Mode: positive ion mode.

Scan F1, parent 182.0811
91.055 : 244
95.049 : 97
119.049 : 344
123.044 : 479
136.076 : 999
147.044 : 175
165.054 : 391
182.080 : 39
The ion is C9H12NO3+. Class: Carboxylic acids and derivatives. Eluted at 1.1 min.
Peak assignments: 91.055 = C7H7+; 95.049 = C6H7O+; 119.049 = C8H7O+; 123.044 = C7H7O2+; 136.076 = C8H10NO+; 147.044 = C9H7O2+; 165.054 = C9H9O3+; 182.080 = C9H12NO3+ (precursor)

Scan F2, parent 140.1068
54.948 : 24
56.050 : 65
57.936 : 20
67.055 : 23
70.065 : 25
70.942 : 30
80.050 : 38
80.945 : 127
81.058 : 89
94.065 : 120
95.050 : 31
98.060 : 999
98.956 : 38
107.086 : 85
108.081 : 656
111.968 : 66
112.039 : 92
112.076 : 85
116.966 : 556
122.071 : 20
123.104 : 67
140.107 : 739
Likely formula C8H13NO ([M+H]+, ion C8H14NO+). Eluted at 1.3 min.
Peak assignments: 56.050 = C3H6N+; 94.065 = C6H8N+; 98.060 = C5H8NO+; 108.081 = C7H10N+; 112.076 = C6H10NO+; 140.107 = C8H14NO+ (precursor)
Ranked candidates for C8H13NO [M+H]+: 0.09 (NE)-N-[(2E,4E)-octa-2,4-dienylidene]hydroxylamine, CCCC=CC=CC=NO; 0.07 CC1=CC(=NO)C(C)CC1 (in silico); 0.05 CC1(C=NO)CC=CCC1; 0.79 not listed

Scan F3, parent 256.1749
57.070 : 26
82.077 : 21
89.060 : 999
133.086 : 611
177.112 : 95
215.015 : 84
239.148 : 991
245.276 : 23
[M+NH4]+ of C10H22O6: pentaethylene glycol, OCCOCCOCCOCCOCCO. Class: Organooxygen compounds. Eluted at 1.3 min.
Peak assignments: 89.060 = C4H9O2+; 239.148 = C10H23O6+
Ranked candidates for C10H22O6 [M+NH4]+: 0.91 pentaethylene glycol, OCCOCCOCCOCCOCCO; 0.09 not listed

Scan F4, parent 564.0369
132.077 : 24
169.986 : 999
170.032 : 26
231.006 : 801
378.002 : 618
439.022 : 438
No confident match or formula. Eluted at 1.1 min.

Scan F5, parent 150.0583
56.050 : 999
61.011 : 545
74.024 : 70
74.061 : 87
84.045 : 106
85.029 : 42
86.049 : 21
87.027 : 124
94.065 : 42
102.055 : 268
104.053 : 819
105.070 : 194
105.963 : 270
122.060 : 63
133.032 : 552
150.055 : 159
Level 2: Methionine | C5H11NO2S | [M+H]+ | C(N)(CCSC)C(=O)O. Eluted at 1.3 min.
Peak assignments: 56.050 = C3H6N+; 61.011 = C2H5S+; 74.024 = C2H4NO2+; 74.061 = C3H8NO+; 84.045 = C4H6NO+; 85.029 = C4H5O2+; 87.027 = C4H7S+; 102.055 = C4H8NO2+; 104.053 = C4H10NS+; 133.032 = C5H9O2S+

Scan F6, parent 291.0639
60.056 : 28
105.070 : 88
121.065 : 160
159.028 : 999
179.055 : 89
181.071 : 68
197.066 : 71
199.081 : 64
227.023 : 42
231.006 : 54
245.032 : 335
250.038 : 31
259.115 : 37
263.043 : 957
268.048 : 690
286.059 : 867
No annotation. Eluted at 1.1 min.

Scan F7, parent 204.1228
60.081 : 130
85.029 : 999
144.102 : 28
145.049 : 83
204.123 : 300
The ion is C9H18NO4+. Class: Carboxylic acids and derivatives. Eluted at 1.4 min.
Peak assignments: 60.081 = C3H10N+; 85.029 = C4H5O2+; 145.049 = C6H9O4+; 204.123 = C9H18NO4+ (precursor)

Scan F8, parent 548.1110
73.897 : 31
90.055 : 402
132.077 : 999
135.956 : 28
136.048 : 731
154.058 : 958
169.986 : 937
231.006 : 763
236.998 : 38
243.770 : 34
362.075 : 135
No annotation. Eluted at 1.2 min.

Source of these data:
Acquired on: q-exactive plus
Run type: pooled QC
Data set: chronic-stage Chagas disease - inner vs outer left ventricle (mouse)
Tags: Chagas disease, chronic-stage, mouse model, chemical cartography, left ventricle, spatial mapping
Repository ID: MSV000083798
